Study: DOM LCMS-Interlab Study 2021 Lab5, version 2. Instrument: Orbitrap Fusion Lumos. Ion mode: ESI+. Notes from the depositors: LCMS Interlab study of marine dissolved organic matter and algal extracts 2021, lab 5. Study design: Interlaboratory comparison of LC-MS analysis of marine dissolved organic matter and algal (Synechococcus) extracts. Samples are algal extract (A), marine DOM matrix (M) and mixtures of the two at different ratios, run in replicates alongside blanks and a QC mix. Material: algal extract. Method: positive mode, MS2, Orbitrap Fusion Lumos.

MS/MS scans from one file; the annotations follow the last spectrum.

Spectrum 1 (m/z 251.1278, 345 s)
85.028[3] [C4H5O2+]  151.039[3] [C8H7O3+]  153.054[5] [C8H9O3+ loss of C6H10O]  165.091[3] [C10H13O2+ loss of C4H6O2]  167.070[37] [C9H11O3+ loss of C5H8O]  168.078[6] [C9H12O3+•]  193.086[9] [C11H13O3+ loss of C3H6O]  209.117[12] [C12H17O3+ loss of C2H2O]  233.117[7] [C14H17O3+ loss of H2O]  251.128[100] [precursor]
Spectrum 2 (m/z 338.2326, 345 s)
70.065[55] [C4H8N+]  139.039[2]  164.070[10] [C9H10NO2+]  165.074[11]  288.196[24] [C18H26NO2+ loss of CH6O2]  296.258[3]  306.206[100] [C18H28NO3+ loss of CH4O]  320.186[4]  320.222[10] [C19H30NO3+ loss of H2O]  338.232[27] [precursor]
Spectrum 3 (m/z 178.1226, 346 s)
121.063[1]  132.081[2] [C9H10N+ loss of C2H6O]  133.101[1] [C10H13+ loss of CH3NO]  136.076[2] [C8H10NO+ loss of C3H6]  148.076[3] [C9H10NO+ loss of C2H6]  160.076[2]  160.112[3] [C11H14N+ loss of H2O]  162.091[4] [C10H12NO+ loss of CH4]  163.099[13] [C10H13NO+•]  178.123[100] [precursor]
Spectrum 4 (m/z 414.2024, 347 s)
257.128[6] [C15H17N2O2+]  285.123[5] [C16H17N2O3+]  303.134[15] [C16H19N2O4+]  351.170[5] [C21H23N2O3+ loss of CH5NO2]  352.154[35] [C21H22NO4+ loss of CH6N2O]  369.181[12] [C21H25N2O4+ loss of CH3NO]  379.166[9]  380.149[5]  397.176[17]  414.202[100] [precursor]
Spectrum 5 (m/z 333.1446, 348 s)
227.118[10] [C14H15N2O+]  240.089[18] [C14H12N2O2+•]  255.113[38] [C15H15N2O2+ loss of C2H6O3]  256.097[9] [C15H14NO3+ loss of C2H7NO2]  259.108[13] [C14H15N2O3+ loss of C3H6O2]  273.123[100] [C15H17N2O3+ loss of C2H4O2]  283.108[28] [C16H15N2O3+ loss of CH6O2]  301.118[88] [C16H17N2O4+ loss of CH4O]  315.134[11] [C17H19N2O4+ loss of H2O]  333.144[33] [precursor]
Spectrum 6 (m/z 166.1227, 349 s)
55.054[10] [C4H7+]  81.070[2] [C6H9+ loss of C4H7NO]  82.028[2] [C4H4NO+ loss of C6H12]  83.085[11] [C6H11+ loss of C4H5NO]  96.044[33] [C5H6NO+ loss of C5H10]  109.101[3] [C8H13+ loss of C2H3NO]  110.060[8] [C6H8NO+ loss of C4H8]  124.076[3] [C7H10NO+ loss of C3H6]  138.128[3] [C9H16N+ loss of CO]  166.123[100] [precursor]
Spectrum 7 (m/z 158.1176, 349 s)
55.054[39] [C4H7+]  56.049[58] [C3H6N+]  67.054[23] [C5H7+ loss of C3H9NO2]  69.070[20] [C5H9+ loss of C3H7NO2]  79.054[19] [C6H7+ loss of C2H9NO2]  81.070[23] [C6H9+ loss of C2H7NO2]  95.085[100] [C7H11+ loss of CH5NO2]  97.101[34] [C7H13+ loss of CH3NO2]  140.107[74] [C8H14NO+ loss of H2O]  158.117[36] [precursor]
Spectrum 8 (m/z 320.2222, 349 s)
134.096[3] [C9H12N+]  136.112[4] [C9H14N+]  145.088[3]  146.096[5] [C10H12N+]  162.091[8] [C10H12NO+]  270.185[6] [C18H24NO+ loss of CH6O2]  288.196[25] [C18H26NO2+ loss of CH4O]  302.175[3]  302.211[70] [C19H28NO2+ loss of H2O]  320.222[100] [precursor]
Spectrum 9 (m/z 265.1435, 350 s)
99.044[23] [C5H7O2+]  119.085[13] [C9H11+]  121.064[15] [C8H9O+]  145.101[12] [C11H13+]  149.096[13] [C10H13O+]  166.122[18]  187.111[13] [C13H15O+ loss of C2H6O3]  205.122[35] [C13H17O2+ loss of C2H4O2]  247.132[29] [C15H19O3+ loss of H2O]  265.143[100] [precursor]
Spectrum 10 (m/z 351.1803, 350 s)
67.054[8] [C5H7+]  81.069[9] [C6H9+]  93.070[8] [C7H9+]  95.085[11] [C7H11+]  109.101[9] [C8H13+]  111.080[8] [C7H11O+]  277.216[12]  287.164[25] [C18H23O3+ loss of CH2O2 + H2O]  333.169[100] [C19H25O5+ loss of H2O]  351.178[62] [precursor]
Spectrum 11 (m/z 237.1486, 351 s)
109.065[11] [C7H9O+]  121.065[9] [C8H9O+]  135.080[10] [C9H11O+]  137.060[10] [C8H9O2+]  159.117[31] [C12H15+ loss of C2H6O3]  163.075[12] [C10H11O2+ loss of C4H10O]  177.127[9] [C12H17O+ loss of C2H4O2]  181.086[18] [C10H13O3+ loss of C4H8]  219.138[10] [C14H19O2+ loss of H2O]  237.148[100] [precursor]
Spectrum 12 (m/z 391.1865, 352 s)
69.033[3]  81.033[6] [C5H5O+]  99.044[4] [C5H7O2+]  123.055[7] [C6H7N2O+]  241.133[5] [C15H17N2O+]  242.105[14] [C14H14N2O2+•]  257.128[87] [C15H17N2O2+]  299.139[3]  373.176[36] [C20H25N2O5+ loss of H2O]  391.186[100] [precursor]
Spectrum 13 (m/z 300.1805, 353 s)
99.044[42] [C5H7O2+]  137.096[21] [C9H13O+]  149.096[30] [C10H13O+]  167.106[56] [C10H15O2+]  205.122[35] [C13H17O2+ loss of C2H9NO3]  223.133[64] [C13H19O3+ loss of C2H7NO2]  247.133[47] [C15H19O3+ loss of 2 H2O + NH3]  259.075[42]  265.143[100] [C15H21O4+ loss of H2O + NH3]  283.154[34] [C15H23O5+ loss of NH3]
Spectrum 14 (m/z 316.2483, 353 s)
95.085[11] [C7H11+]  109.101[14] [C8H13+]  116.107[10]  127.075[15] [C7H11O2+]  130.122[100]  170.117[19] [C9H16NO2+]  202.144[25] [C10H20NO3+]  257.128[6]  298.237[13] [C17H32NO3+ loss of H2O]  316.246[8] [precursor]
Spectrum 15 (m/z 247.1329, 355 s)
109.064[18] [C7H9O+]  124.087[26]  133.101[14] [C10H13+]  159.116[13] [C12H15+ loss of C3H4O3]  187.111[30] [C13H15O+ loss of C2H4O2]  189.090[15] [C12H13O2+ loss of C3H6O]  201.127[15] [C14H17O+ loss of CH2O2]  205.122[30] [C13H17O2+ loss of C2H2O]  229.122[23] [C15H17O2+ loss of H2O]  247.132[100] [precursor]
Spectrum 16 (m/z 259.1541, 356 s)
55.054[36] [C4H7+]  57.033[19] [C3H5O+]  67.054[14] [C5H7+]  83.085[28] [C6H11+]  97.101[84] [C7H13+]  107.085[28] [C8H11+]  125.096[100] [C8H13O+]  189.112[35] [C9H17O4+ loss of C4H6O]  203.128[33] [C10H19O4+ loss of C3H4O]  259.154[33] [precursor]
Spectrum 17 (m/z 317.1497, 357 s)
212.107[3] [C14H14NO+]  229.097[2] [C13H13N2O2+ loss of C4H8O2]  229.133[5] [C14H17N2O+ loss of C3H4O3]  247.108[16] [C13H15N2O3+ loss of C4H6O]  257.128[29] [C15H17N2O2+ loss of C2H4O2]  271.144[2] [C16H19N2O2+ loss of CH2O2]  285.123[8] [C16H17N2O3+ loss of CH4O]  289.155[8] [C16H21N2O3+ loss of CO]  299.139[8] [C17H19N2O3+ loss of H2O]  317.150[100] [precursor]
Spectrum 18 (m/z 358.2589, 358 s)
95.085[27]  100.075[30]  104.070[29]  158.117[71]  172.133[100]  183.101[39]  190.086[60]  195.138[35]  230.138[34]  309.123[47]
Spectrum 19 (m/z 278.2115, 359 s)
106.065[2] [C7H8N+]  218.167[3] [C15H22O+•]  218.190[3] [C15H24N+ loss of C2H4O2]  232.206[2] [C16H26N+ loss of CH2O2]  236.118[6]  246.185[28] [C16H24NO+ loss of CH4O]  255.881[2]  260.201[4] [C17H26NO+ loss of H2O]  261.204[1]  278.211[100] [precursor]
Spectrum 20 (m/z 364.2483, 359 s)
78.010[7]  155.106[1] [C9H15O2+]  172.133[1] [C9H18NO2+]  173.117[4] [C9H17O3+]  304.203[2] [C19H28O3+•]  314.211[4] [C20H28NO2+ loss of CH6O2]  318.242[1] [C20H32NO2+ loss of CH2O2]  332.221[13] [C20H30NO3+ loss of CH4O]  346.237[16] [C21H32NO3+ loss of H2O]  364.248[100] [precursor]

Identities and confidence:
1 (251.1278): C14H19O4+; most likely C14H18O4 as [M+H]+. No structure assigned. Confidence 0.94.
2 (338.2326): C19H32NO4+; most likely C19H31NO4 as [M+H]+. No structure assigned.
Chance of each structure for C19H31NO4 [M+H]+: 51% CCCCCC(O)C=Cc1ocnc1CCCCCCC(=O)OC; 49% something else
3 (178.1226): Composition C11H16NO+; not identified further. Confidence 1.00.
4 (414.2024): Composition C22H28N3O5+; not identified further. Confidence 0.99.
5 (333.1446): C17H21N2O5+; most likely C17H20N2O5 as [M+H]+. No structure assigned.
6 (166.1227): Composition C10H16NO+; not identified further.
7 (158.1176): Composition C8H16NO2+; not identified further.
8 (320.2222): C19H30NO3+; most likely C19H29NO3 as [M+H]+. No structure assigned.
9 (265.1435): Composition C15H21O4+; not identified further. Confidence 1.00. Co-elutes with 13, which gives this ion as a fragment: possibly formed in the source.
10 (351.1803): C19H27O6+; most likely C19H26O6 as [M+H]+. No structure assigned. Confidence 0.84.
Chance of each structure for C19H26O6 [M+H]+: 11% eurycomalide A, CC1CC(O)C(O)C2(C)C1=CC(=O)C1(C)C3C(=O)OC(C3C)C(O)C21; 89% something else
11 (237.1486): C14H21O3+; most likely C14H20O3 as [M+H]+. No structure assigned.
12 (391.1865): C20H27N2O6+; most likely C20H26N2O6 as [M+H]+. No structure assigned.
13 (300.1805): Composition C15H26NO5+; not identified further. Confidence 1.00.
14 (316.2483): Composition C17H34NO4+; not identified further.
15 (247.1329): Composition C15H19O3+; not identified further. May be an in-source fragment of 13.
16 (259.1541): C13H23O5+; most likely C13H22O5 as [M+H]+. No structure assigned. Class: Fatty Acyls.
Chance of each structure for C13H22O5 [M+H]+: 5% COC(=O)CCCCCCCC(=O)OCC1CO1 (in silico); 4% 9-[(3-methyloxiran-2-yl)methoxy]-9-oxononanoic acid, CC1OC1COC(=O)CCCCCCCC(=O)O; 3% 10-(oxiran-2-ylmethoxy)-10-oxodecanoic acid, O=C(O)CCCCCCCCC(=O)OCC1CO1; 88% something else
17 (317.1497): C17H21N2O4+; most likely C17H20N2O4 as [M+H]+. No structure assigned. Confidence 0.91.
18 (358.2589): Not annotated.
19 (278.2115): C17H28NO2+; most likely C17H27NO2 as [M+H]+. No structure assigned. Confidence 0.86.
20 (364.2483): C21H34NO4+; most likely C21H33NO4 as [M+H]+. No structure assigned. Confidence 0.75.
